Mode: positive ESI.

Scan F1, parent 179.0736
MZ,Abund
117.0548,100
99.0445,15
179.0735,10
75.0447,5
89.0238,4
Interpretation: Level 3: C7H14O3S | [M+H]+ | C[S+](C)CCC(O)CC(=O)[O-] or isomer. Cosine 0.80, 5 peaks. RT = 36 s.
Peak formulas, by exact mass: 75.0447: C3H7O2+ | 89.0238: C3H5O3+ loss of C4H10S | 99.0445: C5H7O2+ loss of C2H8OS | 117.0548: C5H9O3+ loss of C2H6S | 179.0735: C7H15O3S+ precursor

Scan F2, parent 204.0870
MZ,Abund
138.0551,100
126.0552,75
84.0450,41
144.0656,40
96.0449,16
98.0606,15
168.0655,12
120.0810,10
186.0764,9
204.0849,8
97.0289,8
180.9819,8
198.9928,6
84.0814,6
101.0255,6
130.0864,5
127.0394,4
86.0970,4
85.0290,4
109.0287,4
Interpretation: Level 2: N-acetylglucosamine | C8H15NO6 | [M+H-H2O]+ | CC(O)=NC1C(O)OC(CO)C(O)C1O Could also be N-Acetyl-D-Mannosamine (CC(=O)NC(C=O)C(O)C(O)C(O)CO). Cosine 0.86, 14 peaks. RT = 39 s.
Peak formulas, by exact mass: 84.0450: C4H6NO+ | 96.0449: C5H6NO+ | 97.0289: C5H5O2+ | 98.0606: C5H8NO+ | 109.0287: C6H5O2+ loss of C2H9NO3 | 126.0552: C6H8NO2+ loss of C2H6O3 | 127.0394: C6H7O3+ loss of C2H7NO2 | 138.0551: C7H8NO2+ loss of CH6O3 | 144.0656: C6H10NO3+ loss of C2H4O2 | 168.0655: C8H10NO3+ loss of 2 H2O | 186.0764: C8H12NO4+ loss of H2O | 204.0849: C8H14NO5+ precursor

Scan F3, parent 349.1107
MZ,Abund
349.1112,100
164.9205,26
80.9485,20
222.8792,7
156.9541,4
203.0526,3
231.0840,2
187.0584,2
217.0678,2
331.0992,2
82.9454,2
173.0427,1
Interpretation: No annotation. RT = 47 s

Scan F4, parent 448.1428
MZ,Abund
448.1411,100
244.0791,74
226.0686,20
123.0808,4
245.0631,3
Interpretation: Level 3: related to the [M+Na]+ ion of Glycan Lacto-N-biose, CC(=O)NC1C(O)OC(CO)C(O)C1OC1OC(CO)C(O)C(O)C1O, with +C2H2O (+42.0106 Da). So [M+Na]+ of C16H27NO12. Treat the relationship as a lead only. RT = 52 s.
Peak formulas, by exact mass: 226.0686: C8H13NNaO5+ | 244.0791: C8H15NNaO6+ | 245.0631: C8H14NaO7+ | 448.1411: C16H27NNaO12+ precursor

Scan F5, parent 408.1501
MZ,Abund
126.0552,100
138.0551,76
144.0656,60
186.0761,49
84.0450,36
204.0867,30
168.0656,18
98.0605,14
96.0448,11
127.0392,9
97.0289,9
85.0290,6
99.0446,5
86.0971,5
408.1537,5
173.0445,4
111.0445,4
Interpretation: Composition C16H26NO11+; not identified further. RT = 53 s.
Peak formulas, by exact mass: 84.0450: C4H6NO+ | 85.0290: C4H5O2+ | 86.0971: C5H12N+ | 96.0448: C5H6NO+ | 97.0289: C5H5O2+ | 98.0605: C5H8NO+ | 99.0446: C5H7O2+ | 111.0445: C6H7O2+ | 126.0552: C6H8NO2+ | 127.0392: C6H7O3+ | 138.0551: C7H8NO2+ | 144.0656: C6H10NO3+ | 168.0656: C8H10NO3+ | 173.0445: C7H9O5+ | 186.0761: C8H12NO4+ | 204.0867: C8H14NO5+ | 408.1537: C16H26NO11+ precursor

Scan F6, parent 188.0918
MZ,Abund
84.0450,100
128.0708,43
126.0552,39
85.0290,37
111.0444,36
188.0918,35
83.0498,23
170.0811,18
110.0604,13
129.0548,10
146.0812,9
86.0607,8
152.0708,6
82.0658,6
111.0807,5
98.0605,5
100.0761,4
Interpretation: Composition C8H14NO4+; not identified further. RT = 55 s.
Peak formulas, by exact mass: 82.0658: C5H8N+ | 83.0498: C5H7O+ | 84.0450: C4H6NO+ | 85.0290: C4H5O2+ | 86.0607: C4H8NO+ | 98.0605: C5H8NO+ loss of C3H6O3 | 100.0761: C5H10NO+ loss of C3H4O3 | 110.0604: C6H8NO+ loss of C2H6O3 | 111.0444: C6H7O2+ loss of C2H7NO2 | 111.0807: C7H11O+ loss of CH3NO3 | 126.0552: C6H8NO2+ loss of C2H6O2 | 128.0708: C6H10NO2+ loss of C2H4O2 | 129.0548: C6H9O3+ loss of C2H5NO | 146.0812: C6H12NO3+ loss of C2H2O | 152.0708: C8H10NO2+ loss of 2 H2O | 170.0811: C8H12NO3+ loss of H2O | 188.0918: C8H14NO4+ precursor

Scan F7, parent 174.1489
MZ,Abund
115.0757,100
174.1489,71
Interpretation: Composition C9H20NO2+; not identified further. RT = 60 s.
Structure candidates for C9H20NO2 [M]+, most likely first: 0.17 [(2R)-2-hydroxy-4-oxohexyl]-trimethylazanium, CCC(=O)CC(O)C[N+](C)(C)C | 0.05 Butyrylcholine, CCCC(=O)OCC[N+](C)(C)C | 0.78 other
Peak formulas, by exact mass: 115.0757: C6H11O2+ loss of C3H9N | 174.1489: C9H20NO2+ precursor

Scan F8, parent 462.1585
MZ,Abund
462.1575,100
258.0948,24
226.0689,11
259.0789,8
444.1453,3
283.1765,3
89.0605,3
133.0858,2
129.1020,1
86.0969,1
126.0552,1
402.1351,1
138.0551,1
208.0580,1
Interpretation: Ion C17H29NNaO12+, likely [M+Na]+ of C17H29NO12; structure open. RT = 64 s.
Peak formulas, by exact mass: 86.0969: C5H12N+ | 89.0605: C4H9O2+ | 126.0552: C6H8NO2+ | 138.0551: C7H8NO2+ | 208.0580: C8H11NNaO4+ | 226.0689: C8H13NNaO5+ | 258.0948: C9H17NNaO6+ | 259.0789: C9H16NaO7+ | 283.1765: C12H27O7+ | 462.1575: C17H29NNaO12+ precursor

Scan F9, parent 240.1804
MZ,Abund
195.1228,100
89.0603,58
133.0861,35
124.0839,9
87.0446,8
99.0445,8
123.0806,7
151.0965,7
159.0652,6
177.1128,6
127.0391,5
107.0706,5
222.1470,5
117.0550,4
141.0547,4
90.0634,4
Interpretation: Ion C10H26NO5+, likely [M+NH4]+ of C10H22O5; structure open. RT = 69 s.
Structure candidates for C10H22O5 [M+NH4]+, most likely first: 0.43 3,6,9,12-Tetraoxatetradecan-1-ol, CCOCCOCCOCCOCCO | 0.57 other
Peak formulas, by exact mass: 87.0446: C4H7O2+ | 89.0603: C4H9O2+ | 99.0445: C5H7O2+ | 107.0706: C4H11O3+ | 117.0550: C5H9O3+ | 151.0965: C6H15O4+ loss of C4H11NO | 177.1128: C8H17O4+ loss of C2H9NO | 195.1228: C8H19O5+ loss of C2H7N

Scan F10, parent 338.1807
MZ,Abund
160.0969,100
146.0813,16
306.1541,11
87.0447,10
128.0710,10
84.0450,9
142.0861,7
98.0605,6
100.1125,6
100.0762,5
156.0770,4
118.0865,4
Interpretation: Ion C14H28NO8+, likely [M+H]+ of C14H27NO8; structure open. RT = 86 s.
Peak formulas, by exact mass: 84.0450: C4H6NO+ | 87.0447: C4H7O2+ | 98.0605: C5H8NO+ | 100.0762: C5H10NO+ | 100.1125: C6H14N+ | 118.0865: C5H12NO2+ | 128.0710: C6H10NO2+ | 142.0861: C7H12NO2+ | 146.0813: C6H12NO3+ | 160.0969: C7H14NO3+

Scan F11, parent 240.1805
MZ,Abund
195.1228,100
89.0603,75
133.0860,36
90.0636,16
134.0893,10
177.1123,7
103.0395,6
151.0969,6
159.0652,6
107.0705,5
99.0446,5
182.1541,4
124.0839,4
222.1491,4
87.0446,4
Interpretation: Ion C10H26NO5+, likely [M+NH4]+ of C10H22O5; structure open. Likely class: Organooxygen compounds. RT = 106 s.
Structure candidates for C10H22O5 [M+NH4]+, most likely first: 0.43 3,6,9,12-Tetraoxatetradecan-1-ol, CCOCCOCCOCCOCCO | 0.57 other
Peak formulas, by exact mass: 87.0446: C4H7O2+ | 89.0603: C4H9O2+ | 99.0446: C5H7O2+ | 103.0395: C4H7O3+ | 107.0705: C4H11O3+ | 151.0969: C6H15O4+ loss of C4H11NO | 177.1123: C8H17O4+ loss of C2H9NO | 195.1228: C8H19O5+ loss of C2H7N

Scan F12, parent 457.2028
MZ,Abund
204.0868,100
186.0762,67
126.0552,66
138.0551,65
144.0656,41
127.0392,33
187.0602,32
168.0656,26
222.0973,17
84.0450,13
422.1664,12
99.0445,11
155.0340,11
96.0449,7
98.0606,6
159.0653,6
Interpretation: Ion C17H33N2O12+, likely [M+NH4]+ of C17H29NO12; structure open. RT = 123 s.
Peak formulas, by exact mass: 84.0450: C4H6NO+ | 96.0449: C5H6NO+ | 98.0606: C5H8NO+ | 99.0445: C5H7O2+ | 126.0552: C6H8NO2+ | 127.0392: C6H7O3+ | 138.0551: C7H8NO2+ | 144.0656: C6H10NO3+ | 155.0340: C7H7O4+ | 159.0653: C7H11O4+ | 168.0656: C8H10NO3+ | 186.0762: C8H12NO4+ | 187.0602: C8H11O5+ | 204.0868: C8H14NO5+ | 222.0973: C8H16NO6+ | 422.1664: C17H28NO11+ loss of H2O + NH3

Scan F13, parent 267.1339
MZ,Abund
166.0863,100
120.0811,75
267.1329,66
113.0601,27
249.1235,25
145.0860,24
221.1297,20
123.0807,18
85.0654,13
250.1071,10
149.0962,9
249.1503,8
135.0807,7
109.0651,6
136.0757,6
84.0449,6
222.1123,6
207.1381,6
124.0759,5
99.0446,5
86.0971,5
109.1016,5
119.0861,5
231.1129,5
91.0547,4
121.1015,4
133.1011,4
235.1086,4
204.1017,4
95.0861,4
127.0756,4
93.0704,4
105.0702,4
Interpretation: No annotation. RT = 155 s

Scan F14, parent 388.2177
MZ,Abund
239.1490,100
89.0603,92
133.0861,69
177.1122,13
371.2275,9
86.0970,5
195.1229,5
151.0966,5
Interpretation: Ion C15H34NO10+, likely [M+NH4]+ of C15H30O10; structure open. RT = 159 s.
Peak formulas, by exact mass: 89.0603: C4H9O2+ | 151.0966: C6H15O4+ | 177.1122: C8H17O4+ | 195.1229: C8H19O5+ | 239.1490: C10H23O6+

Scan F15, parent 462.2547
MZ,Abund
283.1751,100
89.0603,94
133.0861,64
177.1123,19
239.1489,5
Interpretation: Ion C18H40NO12+, likely [M+NH4]+ of C18H36O12; structure open. Likely class: Organooxygen compounds. RT = 159 s.
Structure candidates for C18H36O12 [M+NH4]+, most likely first: 0.20 OCCOCCOCCOCCOCCOCCOC1OC(CO)C(O)C(O)C1O (in silico) | 0.80 other
Peak formulas, by exact mass: 89.0603: C4H9O2+ | 177.1123: C8H17O4+ | 239.1489: C10H23O6+ | 283.1751: C12H27O7+

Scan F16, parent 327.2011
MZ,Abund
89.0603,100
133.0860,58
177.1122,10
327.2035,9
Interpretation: Composition C14H31O8+; not identified further. Likely class: Organooxygen compounds. RT = 169 s.
Peak formulas, by exact mass: 89.0603: C4H9O2+ | 177.1122: C8H17O4+ | 327.2035: C14H31O8+ precursor

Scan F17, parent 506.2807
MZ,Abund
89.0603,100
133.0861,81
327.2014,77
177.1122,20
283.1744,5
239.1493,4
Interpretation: Ion C20H44NO13+, likely [M+NH4]+ of C20H40O13; structure open. RT = 172 s.
Structure candidates for C20H40O13 [M+NH4]+, most likely first: 0.20 OCCOCCOCCOCCOCCOCCOCCOC1OC(CO)C(O)C(O)C1O (in silico) | 0.80 other
Peak formulas, by exact mass: 89.0603: C4H9O2+ | 177.1122: C8H17O4+ | 239.1493: C10H23O6+ | 327.2014: C14H31O8+

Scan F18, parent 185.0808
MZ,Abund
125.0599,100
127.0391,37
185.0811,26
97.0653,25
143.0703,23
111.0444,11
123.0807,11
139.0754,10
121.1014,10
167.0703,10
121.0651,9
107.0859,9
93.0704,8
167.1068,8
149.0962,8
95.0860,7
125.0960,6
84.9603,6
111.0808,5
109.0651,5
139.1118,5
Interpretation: Ion C9H13O4+, likely [M+H]+ of C9H12O4; structure open. RT = 177 s.
Peak formulas, by exact mass: 93.0704: C7H9+ loss of C2H4O4 | 95.0860: C7H11+ loss of C2H2O4 | 97.0653: C6H9O+ loss of C3H4O3 | 107.0859: C8H11+ loss of CH2O4 | 109.0651: C7H9O+ loss of C2H4O3 | 111.0444: C6H7O2+ loss of C3H6O2 | 111.0808: C7H11O+ loss of C2H2O3 | 121.0651: C8H9O+ loss of CH2O2 + H2O | 125.0599: C7H9O2+ loss of C2H4O2 | 127.0391: C6H7O3+ loss of C3H6O | 139.0754: C8H11O2+ loss of CH2O2 | 143.0703: C7H11O3+ loss of C2H2O | 167.0703: C9H11O3+ loss of H2O | 185.0811: C9H13O4+ precursor

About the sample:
Source given for the study: environmental samples
Instrument: Q Exactive
Sample: extract: PPL solid-phase extraction; method: positive mode; material: seawater dissolved organic matter
Title: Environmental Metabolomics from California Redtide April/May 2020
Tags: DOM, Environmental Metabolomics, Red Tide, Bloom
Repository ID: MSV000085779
